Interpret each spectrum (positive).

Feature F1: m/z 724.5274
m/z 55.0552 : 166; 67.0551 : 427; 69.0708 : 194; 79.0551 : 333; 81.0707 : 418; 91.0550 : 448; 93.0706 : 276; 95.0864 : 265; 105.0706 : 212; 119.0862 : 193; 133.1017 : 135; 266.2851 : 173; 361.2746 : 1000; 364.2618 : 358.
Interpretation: Lipid PE O-36:5 (C41H74NO7P, [M+H]+); chains and positions are not fixed. (p = 0.98). Eluted at 4.4 min.

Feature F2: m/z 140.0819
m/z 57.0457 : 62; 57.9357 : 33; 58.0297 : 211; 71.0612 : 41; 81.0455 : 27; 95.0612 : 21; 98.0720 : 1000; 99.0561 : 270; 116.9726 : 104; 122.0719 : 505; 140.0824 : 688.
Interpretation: Composition C6H10N3O+; not identified further. (p = 0.99). Eluted at 4.4 min.

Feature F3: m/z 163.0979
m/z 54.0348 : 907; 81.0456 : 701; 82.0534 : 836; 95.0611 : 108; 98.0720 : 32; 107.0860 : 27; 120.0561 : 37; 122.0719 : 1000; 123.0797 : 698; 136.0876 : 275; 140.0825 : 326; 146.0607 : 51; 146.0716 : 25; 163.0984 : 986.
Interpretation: Composition C8H11N4+; not identified further. (p = 1.00). Eluted at 4.4 min.

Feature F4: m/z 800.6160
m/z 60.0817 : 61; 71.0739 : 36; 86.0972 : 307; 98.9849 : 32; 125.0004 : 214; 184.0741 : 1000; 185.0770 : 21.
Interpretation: Composition C45H87NO8P+; not identified further. (p = 1.00). Eluted at 4.4 min.

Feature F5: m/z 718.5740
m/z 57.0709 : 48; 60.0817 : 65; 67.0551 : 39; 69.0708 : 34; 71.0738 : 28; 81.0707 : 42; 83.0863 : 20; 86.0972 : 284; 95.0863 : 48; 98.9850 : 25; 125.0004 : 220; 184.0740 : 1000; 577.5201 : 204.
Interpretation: Level 3: PC O-32:1 | C40H80NO7P | [M+H]+. Eluted at 4.5 min.

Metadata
Sample origin: Mus musculus
Mass spectrometer: Q Exactive Plus
This injection: extract: methanol-water then dichloromethane-methanol; health: influenza; treatment: influenza A virus infection; latitude and longitude as deposited: 35.19 N, 97.44 W; method: C8 reverse phase, positive polarity, ddMS2, Q Exactive Plus; material: plasma
Title: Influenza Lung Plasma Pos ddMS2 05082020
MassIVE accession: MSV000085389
